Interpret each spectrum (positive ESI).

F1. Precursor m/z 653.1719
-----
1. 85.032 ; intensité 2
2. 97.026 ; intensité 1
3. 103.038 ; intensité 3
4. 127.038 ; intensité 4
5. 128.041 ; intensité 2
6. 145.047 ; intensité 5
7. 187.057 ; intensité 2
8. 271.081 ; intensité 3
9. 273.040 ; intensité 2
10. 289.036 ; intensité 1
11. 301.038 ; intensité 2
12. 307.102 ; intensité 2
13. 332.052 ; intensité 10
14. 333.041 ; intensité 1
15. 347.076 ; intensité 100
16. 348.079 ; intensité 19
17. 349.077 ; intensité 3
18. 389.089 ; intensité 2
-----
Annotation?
Ion formula C29H33O17+; adduct and structure open. Estimated probability 1.00. Retention time: 174 s.

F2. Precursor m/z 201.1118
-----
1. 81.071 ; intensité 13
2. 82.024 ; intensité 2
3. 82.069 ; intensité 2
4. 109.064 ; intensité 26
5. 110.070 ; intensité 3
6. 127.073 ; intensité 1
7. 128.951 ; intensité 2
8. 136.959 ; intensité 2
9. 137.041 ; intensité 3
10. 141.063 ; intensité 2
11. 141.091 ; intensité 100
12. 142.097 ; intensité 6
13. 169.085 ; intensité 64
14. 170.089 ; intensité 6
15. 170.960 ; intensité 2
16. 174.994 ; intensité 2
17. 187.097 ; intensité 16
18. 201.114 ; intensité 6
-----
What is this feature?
C10H17O4+; most likely C10H16O4 as [M+H]+. No structure assigned. Estimated probability 0.99. Retention time: 272 s.
Structure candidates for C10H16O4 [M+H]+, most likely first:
- dimethyl cyclohexanedicarboxylate, COC(=O)C1CCC(C(=O)OC)CC1, p=0.21
- dimethyl cyclohexane-1,1-dicarboxylate, COC(=O)C1(C(=O)OC)CCCCC1, p=0.08
- dimethyl (1R,2R)-cyclohexane-1,2-dicarboxylate, COC(=O)C1CCCCC1C(=O)OC, p=0.04
- dimethyl 3-methylcyclopentane-1,1-dicarboxylate, COC(=O)C1(C(=O)OC)CCC(C)C1, p=0.04
- none of these, p=0.63

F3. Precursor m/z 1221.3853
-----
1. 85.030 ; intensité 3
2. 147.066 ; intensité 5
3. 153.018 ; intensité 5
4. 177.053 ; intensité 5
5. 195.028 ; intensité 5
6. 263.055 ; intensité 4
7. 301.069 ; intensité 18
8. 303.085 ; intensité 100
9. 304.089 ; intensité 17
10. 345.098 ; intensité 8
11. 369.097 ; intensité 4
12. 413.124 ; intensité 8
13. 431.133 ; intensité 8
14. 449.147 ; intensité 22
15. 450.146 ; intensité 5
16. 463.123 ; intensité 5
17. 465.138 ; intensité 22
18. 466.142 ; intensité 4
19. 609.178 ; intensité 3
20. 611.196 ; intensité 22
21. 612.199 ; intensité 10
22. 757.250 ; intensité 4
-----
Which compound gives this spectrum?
Ion formula C56H69O30+; adduct and structure open. Estimated probability 1.00. Retention time: 160 s.
Structure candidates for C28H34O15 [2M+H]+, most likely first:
- Hesperidin, COc1ccc(C2CC(=O)c3c(O)cc(OC4OC(COC5OC(C)C(O)C(O)C5O)C(O)C(O)C4O)cc3O2)cc1O, p=0.30
- Neohesperidin, COc1ccc(C2CC(=O)c3c(O)cc(OC4OC(CO)C(O)C(O)C4OC4OC(C)C(O)C(O)C4O)cc3O2)cc1O, p=0.15
- Clematin, COc1cc(C2CC(=O)c3c(O)cc(OC4OC(COC5OC(C)C(O)C(O)C5O)C(O)C(O)C4O)cc3O2)ccc1O, p=0.04
- none of these, p=0.51

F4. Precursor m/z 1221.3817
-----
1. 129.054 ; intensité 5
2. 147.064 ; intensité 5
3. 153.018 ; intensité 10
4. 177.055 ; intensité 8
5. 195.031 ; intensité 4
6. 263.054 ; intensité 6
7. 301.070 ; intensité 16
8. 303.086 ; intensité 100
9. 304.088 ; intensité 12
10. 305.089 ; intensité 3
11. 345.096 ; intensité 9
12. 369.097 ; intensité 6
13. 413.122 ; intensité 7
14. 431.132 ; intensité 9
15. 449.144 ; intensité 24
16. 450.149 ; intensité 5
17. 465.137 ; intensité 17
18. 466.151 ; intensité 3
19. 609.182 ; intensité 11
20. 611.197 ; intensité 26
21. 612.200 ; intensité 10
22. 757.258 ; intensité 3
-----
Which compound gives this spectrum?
Ion formula C56H69O30+; adduct and structure open. Estimated probability 1.00. Retention time: 161 s.
Structure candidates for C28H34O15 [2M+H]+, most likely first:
- Hesperidin, COc1ccc(C2CC(=O)c3c(O)cc(OC4OC(COC5OC(C)C(O)C(O)C5O)C(O)C(O)C4O)cc3O2)cc1O, p=0.30
- Neohesperidin, COc1ccc(C2CC(=O)c3c(O)cc(OC4OC(CO)C(O)C(O)C4OC4OC(C)C(O)C(O)C4O)cc3O2)cc1O, p=0.15
- Clematin, COc1cc(C2CC(=O)c3c(O)cc(OC4OC(COC5OC(C)C(O)C(O)C5O)C(O)C(O)C4O)cc3O2)ccc1O, p=0.04
- none of these, p=0.51

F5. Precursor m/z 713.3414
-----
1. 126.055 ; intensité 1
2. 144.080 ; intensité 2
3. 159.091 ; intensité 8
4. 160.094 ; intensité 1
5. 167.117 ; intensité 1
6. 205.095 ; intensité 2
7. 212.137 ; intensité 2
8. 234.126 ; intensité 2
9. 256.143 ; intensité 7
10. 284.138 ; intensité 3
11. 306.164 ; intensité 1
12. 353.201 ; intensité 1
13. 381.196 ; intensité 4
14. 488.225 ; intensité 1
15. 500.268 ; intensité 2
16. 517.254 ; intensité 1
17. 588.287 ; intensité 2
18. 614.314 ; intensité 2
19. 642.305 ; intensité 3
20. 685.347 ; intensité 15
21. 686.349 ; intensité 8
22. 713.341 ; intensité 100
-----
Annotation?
C37H45N8O7+; most likely C37H44N8O7 as [M+H]+. No structure assigned. Likely class: Carboxylic acids and derivatives. Estimated probability 0.96. Retention time: 235 s.
Structure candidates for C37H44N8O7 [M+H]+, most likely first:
- CC1NC(=O)CNC(=O)CNC(=O)C(Cc2ccccc2)NC(=O)C(Cc2c[nH]c3ccccc23)NC(=O)C2CCCN2C(=O)C2CCCN2C1=O (in silico), p=0.21
- none of these, p=0.79

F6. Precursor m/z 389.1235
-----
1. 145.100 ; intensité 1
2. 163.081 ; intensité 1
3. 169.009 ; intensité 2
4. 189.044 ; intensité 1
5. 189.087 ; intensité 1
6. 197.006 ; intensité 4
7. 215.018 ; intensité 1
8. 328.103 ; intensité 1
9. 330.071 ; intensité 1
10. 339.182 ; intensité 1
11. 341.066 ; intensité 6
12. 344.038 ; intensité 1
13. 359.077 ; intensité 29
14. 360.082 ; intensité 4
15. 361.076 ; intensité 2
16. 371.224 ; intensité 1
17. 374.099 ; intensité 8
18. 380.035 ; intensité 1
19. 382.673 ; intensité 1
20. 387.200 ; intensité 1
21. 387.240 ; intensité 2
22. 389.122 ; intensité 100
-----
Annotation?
5-Demethylnobiletin, COc1ccc(-c2cc(=O)c3c(O)c(OC)c(OC)c(OC)c3o2)cc1OC or a close isomer (C20H20O8, [M+H]+). Likely class: Flavonoids. Estimated probability 0.92. Retention time: 263 s.
Structure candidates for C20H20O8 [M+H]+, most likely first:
- 5-Demethylnobiletin, COc1ccc(-c2cc(=O)c3c(O)c(OC)c(OC)c(OC)c3o2)cc1OC, p=0.23
- UNII-8YB4C23QVN, COc1ccc(-c2cc(=O)c3c(OC)c(OC)c(O)c(OC)c3o2)cc1OC, p=0.07
- none of these, p=0.70

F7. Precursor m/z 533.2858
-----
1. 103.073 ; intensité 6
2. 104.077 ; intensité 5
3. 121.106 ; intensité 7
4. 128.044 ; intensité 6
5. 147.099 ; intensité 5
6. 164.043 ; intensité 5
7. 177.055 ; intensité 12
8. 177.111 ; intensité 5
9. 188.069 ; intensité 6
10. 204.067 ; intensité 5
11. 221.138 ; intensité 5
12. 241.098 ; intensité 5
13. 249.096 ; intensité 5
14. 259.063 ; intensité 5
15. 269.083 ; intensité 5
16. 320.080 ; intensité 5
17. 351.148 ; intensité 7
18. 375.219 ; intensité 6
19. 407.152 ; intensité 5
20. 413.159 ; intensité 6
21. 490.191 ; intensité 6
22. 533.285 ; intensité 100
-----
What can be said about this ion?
Unassigned. Retention time: 159 s.

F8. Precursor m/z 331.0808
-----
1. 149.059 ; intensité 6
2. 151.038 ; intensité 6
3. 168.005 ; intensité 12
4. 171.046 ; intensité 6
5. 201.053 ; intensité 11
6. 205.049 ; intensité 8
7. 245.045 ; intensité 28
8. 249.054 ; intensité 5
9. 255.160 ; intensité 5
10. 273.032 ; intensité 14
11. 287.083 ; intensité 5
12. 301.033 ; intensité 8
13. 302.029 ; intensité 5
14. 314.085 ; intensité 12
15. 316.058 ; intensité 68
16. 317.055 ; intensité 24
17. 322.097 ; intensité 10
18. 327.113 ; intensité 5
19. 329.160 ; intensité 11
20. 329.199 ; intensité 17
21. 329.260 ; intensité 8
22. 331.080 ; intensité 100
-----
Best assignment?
Ion formula C17H15O7+; adduct and structure open. Estimated probability 0.92. Retention time: 255 s.

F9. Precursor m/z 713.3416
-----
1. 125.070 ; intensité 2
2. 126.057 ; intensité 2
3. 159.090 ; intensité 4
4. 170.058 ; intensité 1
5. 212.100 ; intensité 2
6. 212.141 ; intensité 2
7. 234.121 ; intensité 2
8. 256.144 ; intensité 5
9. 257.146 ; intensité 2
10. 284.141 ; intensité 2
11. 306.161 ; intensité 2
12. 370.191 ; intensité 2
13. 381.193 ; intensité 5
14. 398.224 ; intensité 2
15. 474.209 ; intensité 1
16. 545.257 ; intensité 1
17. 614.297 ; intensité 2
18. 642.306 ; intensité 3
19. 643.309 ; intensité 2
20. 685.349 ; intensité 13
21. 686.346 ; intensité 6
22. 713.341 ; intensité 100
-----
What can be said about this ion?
C37H45N8O7+; most likely C37H44N8O7 as [M+H]+. No structure assigned. Estimated probability 0.93. Retention time: 237 s.
Structure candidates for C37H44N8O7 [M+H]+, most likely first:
- CC1NC(=O)CNC(=O)CNC(=O)C(Cc2ccccc2)NC(=O)C(Cc2c[nH]c3ccccc23)NC(=O)C2CCCN2C(=O)C2CCCN2C1=O (in silico), p=0.21
- none of these, p=0.79

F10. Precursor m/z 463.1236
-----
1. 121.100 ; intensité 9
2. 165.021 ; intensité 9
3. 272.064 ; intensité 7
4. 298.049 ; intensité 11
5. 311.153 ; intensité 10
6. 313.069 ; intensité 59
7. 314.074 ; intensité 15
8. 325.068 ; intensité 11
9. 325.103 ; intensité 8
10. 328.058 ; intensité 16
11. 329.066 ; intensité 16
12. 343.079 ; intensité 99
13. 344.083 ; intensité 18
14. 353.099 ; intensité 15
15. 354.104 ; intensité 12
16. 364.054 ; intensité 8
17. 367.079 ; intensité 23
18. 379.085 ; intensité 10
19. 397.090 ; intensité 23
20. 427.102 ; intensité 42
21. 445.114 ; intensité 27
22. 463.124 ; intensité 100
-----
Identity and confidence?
Ion formula C22H23O11+; adduct and structure open. Estimated probability 1.00. Retention time: 147 s.

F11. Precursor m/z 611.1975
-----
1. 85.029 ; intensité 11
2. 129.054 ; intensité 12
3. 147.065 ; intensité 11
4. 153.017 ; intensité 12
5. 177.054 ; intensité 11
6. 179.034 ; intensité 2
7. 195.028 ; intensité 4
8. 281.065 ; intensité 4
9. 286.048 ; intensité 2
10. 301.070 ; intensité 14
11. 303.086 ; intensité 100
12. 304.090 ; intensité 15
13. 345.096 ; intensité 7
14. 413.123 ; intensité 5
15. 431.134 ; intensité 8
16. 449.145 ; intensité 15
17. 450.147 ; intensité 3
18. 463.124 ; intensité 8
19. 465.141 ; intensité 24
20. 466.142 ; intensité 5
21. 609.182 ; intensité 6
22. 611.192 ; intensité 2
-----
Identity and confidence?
Formula C28H34O15, ion [M+H]+. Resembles Hesperidin (OC1C(O)C(C)OC(OCC2OC(Oc3cc(O)c4c(c3)OC(c3ccc(OC)c(O)c3)CC4=O)C(O)C(O)C2O)C1O) but not peak for peak; possibly an isomer. Could also be Neohesperidin (COc1ccc(C2CC(=O)c3c(O)cc(OC4OC(CO)C(O)C(O)C4OC4OC(C)C(O)C(O)C4O)cc3O2)cc1O). Retention time: 160 s.

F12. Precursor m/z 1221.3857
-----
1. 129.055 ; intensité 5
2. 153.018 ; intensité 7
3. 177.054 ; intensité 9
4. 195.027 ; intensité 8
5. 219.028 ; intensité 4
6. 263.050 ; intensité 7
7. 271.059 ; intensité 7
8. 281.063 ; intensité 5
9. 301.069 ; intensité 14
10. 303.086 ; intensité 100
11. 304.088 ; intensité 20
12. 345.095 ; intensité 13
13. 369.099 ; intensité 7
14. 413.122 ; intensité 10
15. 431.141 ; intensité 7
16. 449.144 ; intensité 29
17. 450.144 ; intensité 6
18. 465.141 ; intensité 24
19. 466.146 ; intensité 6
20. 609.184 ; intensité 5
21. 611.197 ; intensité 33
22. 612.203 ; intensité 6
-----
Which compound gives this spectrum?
Ion formula C56H69O30+; adduct and structure open. Estimated probability 1.00. Retention time: 159 s.
Structure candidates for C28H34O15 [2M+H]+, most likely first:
- Hesperidin, COc1ccc(C2CC(=O)c3c(O)cc(OC4OC(COC5OC(C)C(O)C(O)C5O)C(O)C(O)C4O)cc3O2)cc1O, p=0.30
- Neohesperidin, COc1ccc(C2CC(=O)c3c(O)cc(OC4OC(CO)C(O)C(O)C4OC4OC(C)C(O)C(O)C4O)cc3O2)cc1O, p=0.15
- Clematin, COc1cc(C2CC(=O)c3c(O)cc(OC4OC(COC5OC(C)C(O)C(O)C5O)C(O)C(O)C4O)cc3O2)ccc1O, p=0.04
- none of these, p=0.51

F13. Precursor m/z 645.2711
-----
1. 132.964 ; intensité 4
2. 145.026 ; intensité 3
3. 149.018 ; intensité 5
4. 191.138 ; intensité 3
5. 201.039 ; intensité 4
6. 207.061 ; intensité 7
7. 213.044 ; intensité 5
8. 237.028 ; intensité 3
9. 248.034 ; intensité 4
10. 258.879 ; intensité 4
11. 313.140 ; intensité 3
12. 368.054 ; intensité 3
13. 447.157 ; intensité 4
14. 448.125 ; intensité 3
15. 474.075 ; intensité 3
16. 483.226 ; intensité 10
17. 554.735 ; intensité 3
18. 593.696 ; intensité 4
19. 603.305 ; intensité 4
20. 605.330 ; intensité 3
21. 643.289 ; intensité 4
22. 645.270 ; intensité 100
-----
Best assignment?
Not annotated. Retention time: 205 s.

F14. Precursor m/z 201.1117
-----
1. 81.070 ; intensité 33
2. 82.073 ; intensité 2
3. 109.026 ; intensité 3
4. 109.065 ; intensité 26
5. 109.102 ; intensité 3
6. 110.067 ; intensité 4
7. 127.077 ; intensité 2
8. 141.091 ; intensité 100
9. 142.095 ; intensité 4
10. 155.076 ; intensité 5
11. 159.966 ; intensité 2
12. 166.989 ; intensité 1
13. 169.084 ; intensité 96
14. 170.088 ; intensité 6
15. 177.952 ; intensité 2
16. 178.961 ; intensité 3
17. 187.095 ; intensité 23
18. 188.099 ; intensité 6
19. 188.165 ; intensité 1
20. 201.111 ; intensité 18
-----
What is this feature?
C10H17O4+; most likely C10H16O4 as [M+H]+. No structure assigned. Estimated probability 0.98. Retention time: 274 s.
Structure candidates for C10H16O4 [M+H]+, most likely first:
- dimethyl cyclohexanedicarboxylate, COC(=O)C1CCC(C(=O)OC)CC1, p=0.21
- dimethyl cyclohexane-1,1-dicarboxylate, COC(=O)C1(C(=O)OC)CCCCC1, p=0.08
- dimethyl (1R,2R)-cyclohexane-1,2-dicarboxylate, COC(=O)C1CCCCC1C(=O)OC, p=0.04
- dimethyl 3-methylcyclopentane-1,1-dicarboxylate, COC(=O)C1(C(=O)OC)CCC(C)C1, p=0.04
- none of these, p=0.63

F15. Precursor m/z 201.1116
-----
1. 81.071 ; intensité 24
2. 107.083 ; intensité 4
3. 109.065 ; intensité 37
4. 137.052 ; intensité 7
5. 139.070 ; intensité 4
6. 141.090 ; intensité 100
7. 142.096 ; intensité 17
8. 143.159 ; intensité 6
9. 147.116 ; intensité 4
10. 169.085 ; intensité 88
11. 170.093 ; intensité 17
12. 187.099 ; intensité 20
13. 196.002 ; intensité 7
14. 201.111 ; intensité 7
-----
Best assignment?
C10H17O4+; most likely C10H16O4 as [M+H]+. No structure assigned. Estimated probability 0.98. Retention time: 272 s.
Structure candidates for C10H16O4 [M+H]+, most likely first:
- dimethyl cyclohexanedicarboxylate, COC(=O)C1CCC(C(=O)OC)CC1, p=0.21
- dimethyl cyclohexane-1,1-dicarboxylate, COC(=O)C1(C(=O)OC)CCCCC1, p=0.08
- dimethyl (1R,2R)-cyclohexane-1,2-dicarboxylate, COC(=O)C1CCCCC1C(=O)OC, p=0.04
- dimethyl 3-methylcyclopentane-1,1-dicarboxylate, COC(=O)C1(C(=O)OC)CCC(C)C1, p=0.04
- none of these, p=0.63

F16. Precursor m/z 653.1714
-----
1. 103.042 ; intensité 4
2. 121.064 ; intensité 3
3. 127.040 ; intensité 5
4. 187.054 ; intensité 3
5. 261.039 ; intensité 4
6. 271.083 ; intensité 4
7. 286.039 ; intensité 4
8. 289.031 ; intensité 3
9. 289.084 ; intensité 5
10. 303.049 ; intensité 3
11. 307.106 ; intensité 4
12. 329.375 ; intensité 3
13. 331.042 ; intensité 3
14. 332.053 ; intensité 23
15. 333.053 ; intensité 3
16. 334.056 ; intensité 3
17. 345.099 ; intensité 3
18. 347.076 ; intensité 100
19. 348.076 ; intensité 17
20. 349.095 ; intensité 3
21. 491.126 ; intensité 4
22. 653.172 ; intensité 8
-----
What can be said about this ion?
Ion formula C29H33O17+; adduct and structure open. Estimated probability 1.00. Retention time: 172 s.

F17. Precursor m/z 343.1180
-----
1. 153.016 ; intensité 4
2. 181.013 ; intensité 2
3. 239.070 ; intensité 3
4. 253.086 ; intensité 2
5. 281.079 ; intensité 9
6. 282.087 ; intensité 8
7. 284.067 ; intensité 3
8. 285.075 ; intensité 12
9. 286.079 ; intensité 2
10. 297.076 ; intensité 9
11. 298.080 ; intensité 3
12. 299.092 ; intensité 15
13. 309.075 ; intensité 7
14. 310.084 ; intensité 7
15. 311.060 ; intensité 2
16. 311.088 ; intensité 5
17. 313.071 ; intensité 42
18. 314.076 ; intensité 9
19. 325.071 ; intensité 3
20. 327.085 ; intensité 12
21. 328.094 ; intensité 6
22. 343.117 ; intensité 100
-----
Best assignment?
C19H18O6, seen as [M+H]+. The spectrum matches Scutellarein tetramethyl ether, COc1ccc(-c2cc(=O)c3c(OC)c(OC)c(OC)cc3o2)cc1 (MSI level 2). Retention time: 317 s.

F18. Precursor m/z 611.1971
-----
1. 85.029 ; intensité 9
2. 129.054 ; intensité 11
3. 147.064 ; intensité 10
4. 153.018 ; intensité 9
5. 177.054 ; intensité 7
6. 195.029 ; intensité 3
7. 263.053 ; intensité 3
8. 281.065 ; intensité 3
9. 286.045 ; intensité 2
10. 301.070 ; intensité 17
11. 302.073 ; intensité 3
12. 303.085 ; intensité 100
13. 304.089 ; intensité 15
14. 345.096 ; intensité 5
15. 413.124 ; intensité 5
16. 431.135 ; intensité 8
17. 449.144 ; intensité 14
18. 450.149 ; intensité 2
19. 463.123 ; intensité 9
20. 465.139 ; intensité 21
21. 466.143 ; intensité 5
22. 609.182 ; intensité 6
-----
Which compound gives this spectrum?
[M+H]+ of C28H34O15. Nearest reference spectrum Hesperidin, COc1ccc(C2CC(=O)c3c(O)cc(OC4OC(COC5OC(C)C(O)C(O)C5O)C(O)C(O)C4O)cc3O2)cc1O; the fit is partial, so an isomer is as likely. The isomer Neohesperidin (COc1ccc(C2CC(=O)c3c(O)cc(OC4OC(CO)C(O)C(O)C4OC4OC(C)C(O)C(O)C4O)cc3O2)cc1O) fits about as well. Retention time: 161 s.

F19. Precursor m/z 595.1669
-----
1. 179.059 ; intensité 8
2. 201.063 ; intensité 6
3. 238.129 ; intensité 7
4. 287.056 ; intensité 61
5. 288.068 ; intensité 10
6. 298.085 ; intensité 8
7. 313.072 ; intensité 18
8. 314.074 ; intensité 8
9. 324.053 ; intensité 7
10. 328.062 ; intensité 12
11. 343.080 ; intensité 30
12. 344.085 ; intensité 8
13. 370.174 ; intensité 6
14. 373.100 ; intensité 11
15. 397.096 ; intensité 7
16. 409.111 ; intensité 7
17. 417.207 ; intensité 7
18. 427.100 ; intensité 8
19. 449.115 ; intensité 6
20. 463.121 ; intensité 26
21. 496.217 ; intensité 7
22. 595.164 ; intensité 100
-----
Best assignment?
Ion formula C27H31O15+; adduct and structure open. Estimated probability 1.00. Retention time: 148 s.

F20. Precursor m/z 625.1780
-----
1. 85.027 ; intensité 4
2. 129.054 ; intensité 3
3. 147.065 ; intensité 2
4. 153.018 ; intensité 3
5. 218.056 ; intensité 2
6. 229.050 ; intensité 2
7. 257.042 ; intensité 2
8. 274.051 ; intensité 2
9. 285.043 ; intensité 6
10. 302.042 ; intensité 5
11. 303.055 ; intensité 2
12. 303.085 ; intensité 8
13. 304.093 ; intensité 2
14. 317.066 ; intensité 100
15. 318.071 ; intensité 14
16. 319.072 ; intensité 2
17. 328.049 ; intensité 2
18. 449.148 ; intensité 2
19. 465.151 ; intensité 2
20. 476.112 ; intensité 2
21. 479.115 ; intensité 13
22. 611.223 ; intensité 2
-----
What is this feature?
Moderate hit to isorhamnetin-3-O-rutinoside, COc1cc(-c2oc3cc(O)cc(O)c3c(=O)c2OC2OC(COC3OC(C)C(O)C(O)C3O)C(O)C(O)C2O)ccc1O; C28H32O16 as [M+H]+. The formula is firmer than the structure. Alternative with the same formula: Isorhamnetin 3-O-neohesperidoside (COc1cc(-c2oc3cc(O)cc(O)c3c(=O)c2OC2OC(CO)C(O)C(O)C2OC2OC(C)C(O)C(O)C2O)ccc1O). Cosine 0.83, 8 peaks. Retention time: 160 s.

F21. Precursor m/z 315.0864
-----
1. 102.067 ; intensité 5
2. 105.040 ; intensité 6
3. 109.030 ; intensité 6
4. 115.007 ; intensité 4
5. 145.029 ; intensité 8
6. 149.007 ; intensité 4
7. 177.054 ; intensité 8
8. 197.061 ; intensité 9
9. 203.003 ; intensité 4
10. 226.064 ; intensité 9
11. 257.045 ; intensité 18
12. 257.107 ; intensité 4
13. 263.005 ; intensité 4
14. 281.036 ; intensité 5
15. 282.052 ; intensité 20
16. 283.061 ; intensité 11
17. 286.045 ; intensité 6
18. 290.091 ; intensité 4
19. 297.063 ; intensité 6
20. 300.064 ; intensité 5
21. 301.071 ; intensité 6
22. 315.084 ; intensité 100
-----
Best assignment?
C17H15O6+; most likely C17H14O6 as [M+H]+. No structure assigned. Estimated probability 0.91. Retention time: 201 s.
Structure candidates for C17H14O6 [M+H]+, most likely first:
- Koparin 2'-methyl ether, COc1ccc(-c2coc3cc(O)ccc3c2=O)c(OC)c1O, p=0.06
- 7,8-dihydroxy-1,2-dimethoxy-3-methylanthracene-9,10-dione, COc1c(C)cc2c(c1OC)C(=O)c1c(ccc(O)c1O)C2=O, p=0.05
- none of these, p=0.89

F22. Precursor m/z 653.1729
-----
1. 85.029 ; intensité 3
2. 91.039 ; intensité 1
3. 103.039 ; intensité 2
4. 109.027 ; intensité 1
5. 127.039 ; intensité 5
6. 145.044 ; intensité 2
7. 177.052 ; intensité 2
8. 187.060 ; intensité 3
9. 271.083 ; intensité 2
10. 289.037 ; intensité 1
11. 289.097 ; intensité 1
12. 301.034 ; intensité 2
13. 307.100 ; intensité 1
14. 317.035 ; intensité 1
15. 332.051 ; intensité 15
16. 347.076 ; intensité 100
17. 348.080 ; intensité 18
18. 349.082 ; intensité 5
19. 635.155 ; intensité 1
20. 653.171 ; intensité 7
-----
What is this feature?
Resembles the [M+H]+ spectrum of Limocitrin 3-O-sophoroside (COc1cc(-c2oc3c(OC)c(O)cc(O)c3c(=O)c2OC2OC(CO)C(O)C(O)C2OC2OC(CO)C(O)C(O)C2O)ccc1O, m/z 671.1818); the precursor differs by -H2O. That gives C29H33O17+. Most simply water lost: an anhydro form, or an in-source dehydration ion of the same compound, position undetermined. The link is tentative. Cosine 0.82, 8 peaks. Retention time: 175 s.

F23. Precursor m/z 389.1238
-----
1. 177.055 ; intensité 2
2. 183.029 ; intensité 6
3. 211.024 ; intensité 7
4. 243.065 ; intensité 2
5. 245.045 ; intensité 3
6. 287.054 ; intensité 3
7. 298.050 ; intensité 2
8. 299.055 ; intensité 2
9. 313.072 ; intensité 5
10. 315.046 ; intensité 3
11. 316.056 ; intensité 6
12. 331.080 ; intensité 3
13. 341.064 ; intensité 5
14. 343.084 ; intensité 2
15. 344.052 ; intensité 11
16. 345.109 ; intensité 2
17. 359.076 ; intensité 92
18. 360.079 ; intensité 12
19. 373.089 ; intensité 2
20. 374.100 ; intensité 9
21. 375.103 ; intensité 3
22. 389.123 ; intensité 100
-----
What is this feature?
C20H21O8+; most likely C20H20O8 as [M+H]+. No structure assigned. Estimated probability 0.98. Retention time: 274 s.

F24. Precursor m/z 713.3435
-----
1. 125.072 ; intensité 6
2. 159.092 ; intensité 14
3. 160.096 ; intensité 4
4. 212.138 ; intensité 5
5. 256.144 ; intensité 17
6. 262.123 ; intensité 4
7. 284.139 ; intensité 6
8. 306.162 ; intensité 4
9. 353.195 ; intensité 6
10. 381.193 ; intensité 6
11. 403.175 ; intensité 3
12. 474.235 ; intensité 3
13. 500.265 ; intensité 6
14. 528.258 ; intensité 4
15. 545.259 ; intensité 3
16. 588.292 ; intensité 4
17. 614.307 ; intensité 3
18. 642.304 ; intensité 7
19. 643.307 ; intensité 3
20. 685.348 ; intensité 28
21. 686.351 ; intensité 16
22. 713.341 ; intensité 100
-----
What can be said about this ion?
C37H45N8O7+; most likely C37H44N8O7 as [M+H]+. No structure assigned. Likely class: Carboxylic acids and derivatives. Estimated probability 0.96. Retention time: 234 s.
Structure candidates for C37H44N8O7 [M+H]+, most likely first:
- CC1NC(=O)CNC(=O)CNC(=O)C(Cc2ccccc2)NC(=O)C(Cc2c[nH]c3ccccc23)NC(=O)C2CCCN2C(=O)C2CCCN2C1=O (in silico), p=0.21
- none of these, p=0.79

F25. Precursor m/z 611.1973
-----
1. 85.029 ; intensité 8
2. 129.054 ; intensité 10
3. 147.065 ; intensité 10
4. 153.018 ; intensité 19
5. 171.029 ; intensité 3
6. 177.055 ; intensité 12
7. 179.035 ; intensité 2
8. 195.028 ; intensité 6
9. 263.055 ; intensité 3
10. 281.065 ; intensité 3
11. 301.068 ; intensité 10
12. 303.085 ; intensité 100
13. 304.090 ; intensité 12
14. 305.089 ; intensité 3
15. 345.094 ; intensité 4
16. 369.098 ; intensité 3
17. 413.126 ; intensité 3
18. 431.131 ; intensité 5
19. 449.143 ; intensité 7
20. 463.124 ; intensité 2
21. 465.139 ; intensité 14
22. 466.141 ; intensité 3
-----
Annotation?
Ion formula C28H35O15+; adduct and structure open. Likely class: Flavonoids. Estimated probability 1.00. Retention time: 157 s.

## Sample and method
Source: Citrus sinensis
Acquired on: maXis 4G
Extract: ethanol (100%)
Material: leaf
Project: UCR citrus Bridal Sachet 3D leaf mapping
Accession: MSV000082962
